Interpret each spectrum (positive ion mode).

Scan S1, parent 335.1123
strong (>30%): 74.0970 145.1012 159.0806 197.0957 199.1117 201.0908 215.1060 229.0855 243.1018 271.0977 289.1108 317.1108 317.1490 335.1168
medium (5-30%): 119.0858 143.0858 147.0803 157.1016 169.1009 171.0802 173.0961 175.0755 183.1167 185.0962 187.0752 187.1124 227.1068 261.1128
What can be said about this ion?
Ion formula C17H19O7+; adduct and structure open. Confidence 0.99. Retention time: 2.8 min.
Fragment ions: 335.1168 = C17H19O7+ (precursor) | 271.0977 = C16H15O4+ loss of CH2O2 + H2O | 261.1128 = C15H17O4+ loss of C2H2O3 | 243.1018 = C15H15O3+ loss of C2H4O4 | 227.1068 = C15H15O2+ | 201.0908 = C13H13O2+ | 199.1117 = C14H15O+ | 197.0957 = C14H13O+ | 187.1124 = C13H15O+ | 187.0752 = C12H11O2+ | 185.0962 = C13H13O+ | 183.1167 = C14H15+ | 175.0755 = C11H11O2+ | 173.0961 = C12H13O+ | 171.0802 = C12H11O+ | 169.1009 = C13H13+ | 159.0806 = C11H11O+ | 157.1016 = C12H13+ | 147.0803 = C10H11O+ | 145.1012 = C11H13+ | 143.0858 = C11H11+ | 119.0858 = C9H11+

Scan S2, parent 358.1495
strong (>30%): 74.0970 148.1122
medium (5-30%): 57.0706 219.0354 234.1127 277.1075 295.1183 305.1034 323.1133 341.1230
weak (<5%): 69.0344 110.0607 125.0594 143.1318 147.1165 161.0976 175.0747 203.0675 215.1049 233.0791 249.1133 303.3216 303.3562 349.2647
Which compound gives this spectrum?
Ion formula C16H24NO8+; adduct and structure open. This ion alone may not settle the call. Confidence 0.94. Retention time: 2.9 min.
Fragment ions: 341.1230 = C16H21O8+ loss of NH3 | 323.1133 = C16H19O7+ loss of H2O + NH3 | 305.1034 = C16H17O6+ loss of 2 H2O + NH3 | 295.1183 = C15H19O6+ loss of CH5NO2 | 277.1075 = C15H17O5+ loss of CH7NO3 | 234.1127 = C13H16NO3+ | 148.1122 = C10H14N+ | 74.0970 = C4H12N+ | 69.0344 = C4H5O+ | 57.0706 = C4H9+

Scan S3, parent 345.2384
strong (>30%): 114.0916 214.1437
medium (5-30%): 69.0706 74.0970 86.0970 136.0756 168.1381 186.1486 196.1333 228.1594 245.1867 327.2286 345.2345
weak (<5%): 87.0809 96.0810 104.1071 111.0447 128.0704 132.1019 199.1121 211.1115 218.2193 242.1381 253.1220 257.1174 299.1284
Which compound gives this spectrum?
C17H33N2O5+; most likely C17H32N2O5 as [M+H]+. No structure assigned. Confidence 0.94. Retention time: 3.4 min.
Fragment ions: 327.2286 = C17H31N2O4+ loss of H2O | 245.1867 = C12H25N2O3+ | 228.1594 = C12H22NO3+ | 214.1437 = C11H20NO3+ | 196.1333 = C11H18NO2+ | 186.1486 = C10H20NO2+ | 168.1381 = C10H18NO+ | 136.0756 = C8H10NO+ | 132.1019 = C6H14NO2+ | 114.0916 = C6H12NO+ | 111.0447 = C6H7O2+ | 86.0970 = C5H12N+ | 74.0970 = C4H12N+ | 69.0706 = C5H9+

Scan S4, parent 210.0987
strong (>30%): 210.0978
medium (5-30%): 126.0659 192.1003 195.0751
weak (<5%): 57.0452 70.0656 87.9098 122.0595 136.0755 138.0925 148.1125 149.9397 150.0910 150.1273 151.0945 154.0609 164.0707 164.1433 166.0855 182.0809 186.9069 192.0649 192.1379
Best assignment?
C8H12N5O2+; most likely C8H11N5O2 as [M+H]+. No structure assigned. Confidence 0.92. Retention time: 1.1 min.
Fragment ions: 210.0978 = C8H12N5O2+ (precursor) | 195.0751 = C7H9N5O2+• | 192.0649 = C8H8N4O2+• | 154.0609 = C6H8N3O2+ loss of C2H4N2 | 126.0659 = C5H8N3O+ loss of C3H4N2O | 70.0656 = C4H8N+ | 57.0452 = C2H5N2+
Possible structures for C8H11N5O2 [M+H]+ (probability): 8-hydroxy-6-imino-1,3,9-trimethylpurin-2-one, Cn1c(=N)c2nc(O)n(C)c2n(C)c1=O, p=0.08 | 2-amino-6-methoxy-7,9-dimethylpurin-8-one, COc1nc(N)nc2c1n(C)c(=O)n2C, p=0.06 | 8-Aminocaffeine, Cn1c(=O)c2c(nc(N)n2C)n(C)c1=O, p=0.04 | Cn1c(=O)c2c(nc(O)n2C)n(C)c1=N (in silico), p=0.03 | not listed, p=0.79

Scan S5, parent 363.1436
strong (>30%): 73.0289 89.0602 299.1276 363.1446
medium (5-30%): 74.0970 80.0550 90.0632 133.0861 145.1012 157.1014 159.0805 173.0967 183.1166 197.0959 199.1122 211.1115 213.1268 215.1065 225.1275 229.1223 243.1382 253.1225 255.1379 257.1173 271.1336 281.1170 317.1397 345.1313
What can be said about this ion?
C19H23O7+; most likely C19H22O7 as [M+H]+. No structure assigned. Confidence 0.99. Retention time: 4.3 min.
Fragment ions: 363.1446 = C19H23O7+ (precursor) | 317.1397 = C18H21O5+ loss of CH2O2 | 299.1276 = C18H19O4+ loss of CH2O2 + H2O | 281.1170 = C18H17O3+ loss of CH6O4 | 271.1336 = C17H19O3+ loss of C2H4O4 | 257.1173 = C16H17O3+ | 255.1379 = C17H19O2+ | 253.1225 = C17H17O2+ | 243.1382 = C16H19O2+ | 229.1223 = C15H17O2+ | 225.1275 = C16H17O+ | 215.1065 = C14H15O2+ | 211.1115 = C15H15O+ | 199.1122 = C14H15O+ | 197.0959 = C14H13O+ | 183.1166 = C14H15+ | 173.0967 = C12H13O+ | 159.0805 = C11H11O+ | 157.1014 = C12H13+ | 145.1012 = C11H13+ | 133.0861 = C6H13O3+ | 89.0602 = C4H9O2+ | 73.0289 = C3H5O2+
Possible structures for C19H22O7 [M+H]+ (probability): Nagilactone C, CC(C)c1oc(=O)cc2c1C(O)C1OC(=O)C3(C)C(O)C4OC4C2(C)C13, p=0.12 | not listed, p=0.88

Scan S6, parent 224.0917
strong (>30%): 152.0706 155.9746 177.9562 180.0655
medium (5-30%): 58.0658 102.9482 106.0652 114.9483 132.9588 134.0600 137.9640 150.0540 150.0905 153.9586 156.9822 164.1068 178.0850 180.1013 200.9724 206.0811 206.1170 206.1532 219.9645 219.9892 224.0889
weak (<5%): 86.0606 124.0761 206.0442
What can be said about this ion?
Ion formula C11H14NO4+; adduct and structure open. Confidence 0.98. Retention time: 1.3 min.
Fragment ions: 206.0811 = C11H12NO3+ loss of H2O | 180.0655 = C9H10NO3+ loss of C2H4O | 152.0706 = C8H10NO2+ loss of C3H4O2 | 134.0600 = C8H8NO+ loss of C3H6O3 | 124.0761 = C7H10NO+ | 106.0652 = C7H8N+ | 86.0606 = C4H8NO+ | 58.0658 = C3H8N+

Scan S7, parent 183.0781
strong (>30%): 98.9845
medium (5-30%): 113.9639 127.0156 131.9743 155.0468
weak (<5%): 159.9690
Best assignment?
[M+H]+ of C6H15O4P: Triethyl phosphate, CCOP(=O)(OCC)OCC. Likely class: Organic phosphoric acids and derivatives. Confidence 0.97. Retention time: 4.6 min.
Fragment ions: 155.0468 = C4H12O4P+ loss of C2H4 | 127.0156 = C2H8O4P+ loss of C4H8 | 98.9845 = H4O4P+ loss of C6H12
Possible structures for C6H15O4P [M+H]+ (probability): Triethyl phosphate, CCOP(=O)(OCC)OCC, p=0.97 | not listed, p=0.03

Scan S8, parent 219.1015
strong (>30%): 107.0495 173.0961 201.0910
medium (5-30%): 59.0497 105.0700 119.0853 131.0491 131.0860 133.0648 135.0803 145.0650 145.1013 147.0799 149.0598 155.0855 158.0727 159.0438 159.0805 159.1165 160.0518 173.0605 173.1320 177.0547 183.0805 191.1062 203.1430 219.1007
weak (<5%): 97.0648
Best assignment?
Ion formula C13H15O3+; adduct and structure open. Confidence 1.00. Retention time: 5.7 min.
Fragment ions: 219.1007 = C13H15O3+ (precursor) | 201.0910 = C13H13O2+ loss of H2O | 191.1062 = C12H15O2+ loss of CO | 183.0805 = C13H11O+ loss of 2 H2O | 177.0547 = C10H9O3+ loss of C3H6 | 173.0961 = C12H13O+ loss of CH2O2 | 173.0605 = C11H9O2+ loss of C2H6O | 160.0518 = C10H8O2+• | 159.0805 = C11H11O+ loss of C2H4O2 | 159.0438 = C10H7O2+ loss of C3H8O | 158.0727 = C11H10O+• | 155.0855 = C12H11+ loss of CH2O2 + H2O | 149.0598 = C9H9O2+ loss of C4H6O | 147.0799 = C10H11O+ loss of C3H4O2 | 145.1013 = C11H13+ loss of C2H2O3 | 145.0650 = C10H9O+ loss of C3H6O2 | 135.0803 = C9H11O+ loss of C4H4O2 | 133.0648 = C9H9O+ loss of C4H6O2 | 131.0860 = C10H11+ loss of C3H4O3 | 131.0491 = C9H7O+ loss of C4H8O2 | 119.0853 = C9H11+ | 107.0495 = C7H7O+ | 105.0700 = C8H9+ | 97.0648 = C6H9O+ | 59.0497 = C3H7O+

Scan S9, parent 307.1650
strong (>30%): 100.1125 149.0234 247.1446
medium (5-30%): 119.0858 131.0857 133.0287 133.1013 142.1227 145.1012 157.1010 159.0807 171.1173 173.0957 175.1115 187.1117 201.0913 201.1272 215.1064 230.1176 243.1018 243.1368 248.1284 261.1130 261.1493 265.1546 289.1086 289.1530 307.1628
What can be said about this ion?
C16H23N2O4+; most likely C16H22N2O4 as [M+H]+. No structure assigned. Likely class: Benzene and substituted derivatives. Confidence 0.98. Retention time: 4.4 min.
Fragment ions: 307.1628 = C16H23N2O4+ (precursor) | 265.1546 = C14H21N2O3+ loss of C2H2O | 261.1130 = C15H17O4+ loss of CH6N2 | 248.1284 = C14H18NO3+ loss of C2H5NO | 247.1446 = C14H19N2O2+ loss of C2H4O2 | 243.1018 = C15H15O3+ loss of CH8N2O | 230.1176 = C14H16NO2+ loss of C2H7NO2 | 215.1064 = C14H15O2+ loss of C2H8N2O2 | 201.1272 = C14H17O+ | 201.0913 = C13H13O2+ | 187.1117 = C13H15O+ | 175.1115 = C12H15O+ | 173.0957 = C12H13O+ | 171.1173 = C13H15+ | 159.0807 = C11H11O+ | 157.1010 = C12H13+ | 149.0234 = C8H5O3+ | 145.1012 = C11H13+ | 142.1227 = C8H16NO+ | 133.1013 = C10H13+ | 133.0287 = C8H5O2+ | 131.0857 = C10H11+ | 119.0858 = C9H11+ | 100.1125 = C6H14N+

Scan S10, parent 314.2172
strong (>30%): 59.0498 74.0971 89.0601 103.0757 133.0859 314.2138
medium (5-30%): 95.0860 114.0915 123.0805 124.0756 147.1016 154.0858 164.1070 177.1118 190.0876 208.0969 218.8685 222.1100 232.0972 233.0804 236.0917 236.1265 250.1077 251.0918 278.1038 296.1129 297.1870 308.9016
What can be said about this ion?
Ion formula C13H32NO7+; adduct and structure open. Confidence 1.00. Retention time: 2.9 min.
Fragment ions: 164.1070 = C10H14NO+ | 154.0858 = C8H12NO2+ | 147.1016 = C7H15O3+ | 133.0859 = C6H13O3+ | 123.0805 = C8H11O+ | 103.0757 = C5H11O2+ | 95.0860 = C7H11+ | 89.0601 = C4H9O2+ | 59.0498 = C3H7O+

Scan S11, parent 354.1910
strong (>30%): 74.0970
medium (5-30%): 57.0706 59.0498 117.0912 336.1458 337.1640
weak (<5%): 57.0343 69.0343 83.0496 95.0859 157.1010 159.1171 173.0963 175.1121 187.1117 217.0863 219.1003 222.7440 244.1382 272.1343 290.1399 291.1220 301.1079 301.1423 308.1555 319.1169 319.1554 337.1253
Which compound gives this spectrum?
Ion formula C18H28NO6+; adduct and structure open. Confidence 0.97. Retention time: 4.6 min.
Fragment ions: 319.1554 = C18H23O5+ loss of H2O + NH3 | 117.0912 = C6H13O2+ | 59.0498 = C3H7O+ | 57.0706 = C4H9+ | 57.0343 = C3H5O+

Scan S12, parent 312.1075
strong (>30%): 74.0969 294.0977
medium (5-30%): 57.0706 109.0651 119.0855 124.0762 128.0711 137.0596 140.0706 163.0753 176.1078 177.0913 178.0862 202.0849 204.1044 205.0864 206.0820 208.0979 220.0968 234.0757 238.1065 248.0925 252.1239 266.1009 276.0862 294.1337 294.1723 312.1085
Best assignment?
C14H18NO7+; most likely C14H17NO7 as [M+H]+. No structure assigned. Confidence 0.83. Retention time: 1.8 min.
Fragment ions: 312.1085 = C14H18NO7+ (precursor) | 294.0977 = C14H16NO6+ loss of H2O | 248.0925 = C13H14NO4+ loss of CH2O2 + H2O | 220.0968 = C12H14NO3+ loss of C2H4O4 | 208.0979 = C11H14NO3+ | 206.0820 = C11H12NO3+ | 205.0864 = C12H13O3+ | 178.0862 = C10H12NO2+ | 177.0913 = C11H13O2+ | 176.1078 = C11H14NO+ | 163.0753 = C10H11O2+ | 140.0706 = C7H10NO2+ | 137.0596 = C8H9O2+ | 128.0711 = C6H10NO2+ | 124.0762 = C7H10NO+ | 119.0855 = C9H11+ | 109.0651 = C7H9O+ | 74.0969 = C4H12N+ | 57.0706 = C4H9+

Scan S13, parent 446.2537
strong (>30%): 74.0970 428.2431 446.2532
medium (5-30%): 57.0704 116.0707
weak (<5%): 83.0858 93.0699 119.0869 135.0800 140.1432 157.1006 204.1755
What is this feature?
Best formula C25H35NO6 as [M+H]+; not identified further. Retention time: 5.3 min.
Fragment ions: 446.2532 = C25H36NO6+ (precursor) | 428.2431 = C25H34NO5+ loss of H2O | 204.1755 = C14H22N+ | 140.1432 = C9H18N+ | 116.0707 = C5H10NO2+ | 93.0699 = C7H9+ | 74.0970 = C4H12N+ | 57.0704 = C4H9+

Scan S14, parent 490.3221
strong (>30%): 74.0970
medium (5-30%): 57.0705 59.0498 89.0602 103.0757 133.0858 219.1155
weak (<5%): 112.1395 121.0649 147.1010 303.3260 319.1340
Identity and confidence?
Ion formula C21H48NO11+; adduct and structure open. Confidence 0.92. Retention time: 3.9 min.
Fragment ions: 133.0858 = C6H13O3+ | 103.0757 = C5H11O2+ | 89.0602 = C4H9O2+ | 59.0498 = C3H7O+ | 57.0705 = C4H9+

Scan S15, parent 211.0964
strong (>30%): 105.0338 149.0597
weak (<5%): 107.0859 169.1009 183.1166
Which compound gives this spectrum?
C11H15O4+; most likely C11H14O4 as [M+H]+. No structure assigned. Confidence 0.95. Retention time: 4.9 min.
Fragment ions: 149.0597 = C9H9O2+ loss of C2H6O2 | 105.0338 = C7H5O+
Possible structures for C11H14O4 [M+H]+ (probability): 2-(2-Hydroxyethoxy)ethyl benzoate, O=C(OCCOCCO)c1ccccc1, p=0.37 | not listed, p=0.63

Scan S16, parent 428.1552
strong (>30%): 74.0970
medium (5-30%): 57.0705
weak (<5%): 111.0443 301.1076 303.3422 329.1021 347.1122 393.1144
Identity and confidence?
Not annotated. Retention time: 2.5 min.

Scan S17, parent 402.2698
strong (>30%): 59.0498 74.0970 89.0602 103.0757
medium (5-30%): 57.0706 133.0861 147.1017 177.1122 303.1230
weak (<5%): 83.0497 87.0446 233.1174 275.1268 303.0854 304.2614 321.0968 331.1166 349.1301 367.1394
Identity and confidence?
Ion formula C17H40NO9+; adduct and structure open. Confidence 0.97. Retention time: 3.5 min.
Fragment ions: 177.1122 = C8H17O4+ | 147.1017 = C7H15O3+ | 133.0861 = C6H13O3+ | 103.0757 = C5H11O2+ | 89.0602 = C4H9O2+ | 59.0498 = C3H7O+ | 57.0706 = C4H9+

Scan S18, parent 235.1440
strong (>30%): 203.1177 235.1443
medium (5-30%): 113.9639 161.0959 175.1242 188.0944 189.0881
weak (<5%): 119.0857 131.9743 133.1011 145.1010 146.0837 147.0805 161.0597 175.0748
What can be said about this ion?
Ion formula C13H19N2O2+; adduct and structure open. Confidence 0.96. Retention time: 2.3 min.
Fragment ions: 235.1443 = C13H19N2O2+ (precursor) | 203.1177 = C12H15N2O+ loss of CH4O | 175.1242 = C11H15N2+ loss of C2H4O2 | 161.0959 = C11H13O+ loss of C2H6N2O | 147.0805 = C10H11O+ loss of C3H8N2O | 145.1010 = C11H13+ loss of C2H6N2O2 | 119.0857 = C9H11+

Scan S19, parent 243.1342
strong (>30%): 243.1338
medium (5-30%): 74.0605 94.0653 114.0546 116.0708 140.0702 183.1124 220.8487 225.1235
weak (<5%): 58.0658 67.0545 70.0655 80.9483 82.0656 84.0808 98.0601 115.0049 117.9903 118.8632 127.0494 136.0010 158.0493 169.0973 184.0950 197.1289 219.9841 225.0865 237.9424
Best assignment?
Ion formula C11H19N2O4+; adduct and structure open. Confidence 0.94. Retention time: 0.9 min.
Fragment ions: 243.1338 = C11H19N2O4+ (precursor) | 225.1235 = C11H17N2O3+ loss of H2O | 197.1289 = C10H17N2O2+ loss of CH2O2 | 183.1124 = C9H15N2O2+ loss of C2H4O2 | 169.0973 = C8H13N2O2+ loss of C3H6O2 | 140.0702 = C7H10NO2+ | 116.0708 = C5H10NO2+ | 114.0546 = C5H8NO2+ | 98.0601 = C5H8NO+ | 94.0653 = C6H8N+ | 84.0808 = C5H10N+ | 82.0656 = C5H8N+ | 74.0605 = C3H8NO+ | 70.0655 = C4H8N+ | 67.0545 = C5H7+ | 58.0658 = C3H8N+

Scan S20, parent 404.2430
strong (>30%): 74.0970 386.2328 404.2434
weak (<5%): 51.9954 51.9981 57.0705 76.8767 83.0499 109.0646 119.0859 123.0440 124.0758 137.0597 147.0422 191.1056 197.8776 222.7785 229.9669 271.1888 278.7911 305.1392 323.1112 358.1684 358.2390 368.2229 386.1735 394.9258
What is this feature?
Ion formula probably C23H34NO5+. This ion alone may not settle the call. Confidence 0.65. Retention time: 4.1 min.
Fragment ions: 404.2434 = C23H34NO5+ (precursor) | 386.2328 = C23H32NO4+ loss of H2O | 368.2229 = C23H30NO3+ loss of 2 H2O | 358.2390 = C22H32NO3+ loss of CH2O2 | 305.1392 = C17H21O5+ loss of C6H13N | 83.0499 = C5H7O+ | 74.0970 = C4H12N+ | 57.0705 = C4H9+

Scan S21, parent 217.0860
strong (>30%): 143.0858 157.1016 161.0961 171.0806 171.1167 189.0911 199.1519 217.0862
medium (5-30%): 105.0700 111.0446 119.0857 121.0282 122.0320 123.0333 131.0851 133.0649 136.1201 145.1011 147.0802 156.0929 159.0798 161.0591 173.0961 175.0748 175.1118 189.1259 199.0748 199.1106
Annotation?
Ion formula C13H13O3+; adduct and structure open. Confidence 1.00. Retention time: 5.2 min.
Fragment ions: 217.0862 = C13H13O3+ (precursor) | 189.0911 = C12H13O2+ loss of CO | 175.0748 = C11H11O2+ loss of C2H2O | 173.0961 = C12H13O+ loss of CO2 | 171.0806 = C12H11O+ loss of CH2O2 | 161.0961 = C11H13O+ loss of C2O2 | 156.0929 = C12H12+• | 147.0802 = C10H11O+ loss of C3H2O2 | 145.1011 = C11H13+ loss of C2O3 | 143.0858 = C11H11+ loss of C2H2O3 | 133.0649 = C9H9O+ loss of C4H4O2 | 131.0851 = C10H11+ loss of C3H2O3 | 121.0282 = C7H5O2+ loss of C6H8O | 119.0857 = C9H11+ loss of C4H2O3 | 111.0446 = C6H7O2+ | 105.0700 = C8H9+

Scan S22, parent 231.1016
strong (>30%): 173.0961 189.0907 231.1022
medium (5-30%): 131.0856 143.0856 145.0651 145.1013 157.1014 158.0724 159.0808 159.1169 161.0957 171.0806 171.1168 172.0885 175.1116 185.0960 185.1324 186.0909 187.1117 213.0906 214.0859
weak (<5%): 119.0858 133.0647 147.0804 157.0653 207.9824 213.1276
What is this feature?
Ion formula C14H15O3+; adduct and structure open. Confidence 1.00. Retention time: 5.1 min.
Fragment ions: 231.1022 = C14H15O3+ (precursor) | 189.0907 = C12H13O2+ loss of C2H2O | 187.1117 = C13H15O+ loss of CO2 | 185.0960 = C13H13O+ loss of CH2O2 | 175.1116 = C12H15O+ loss of C2O2 | 173.0961 = C12H13O+ loss of C2H2O2 | 172.0885 = C12H12O+• | 171.0806 = C12H11O+ loss of C2H4O2 | 161.0957 = C11H13O+ loss of C3H2O2 | 159.1169 = C12H15+ loss of C2O3 | 159.0808 = C11H11O+ loss of C3H4O2 | 157.1014 = C12H13+ loss of C2H2O3 | 157.0653 = C11H9O+ loss of C3H6O2 | 145.1013 = C11H13+ loss of C3H2O3 | 145.0651 = C10H9O+ loss of C4H6O2 | 143.0856 = C11H11+ loss of C3H4O3 | 131.0856 = C10H11+ | 119.0858 = C9H11+

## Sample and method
Source given for the study: environmental samples
Mass spectrometer: Q Exactive
Method: LC-MS/MS positive mode, Q Exactive
Material: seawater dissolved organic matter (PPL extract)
Setting: shipboard incubation experiment
Title: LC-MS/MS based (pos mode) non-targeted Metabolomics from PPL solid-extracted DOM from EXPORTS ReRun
Tags: dom, EXPORTS, Marine Metabolomics
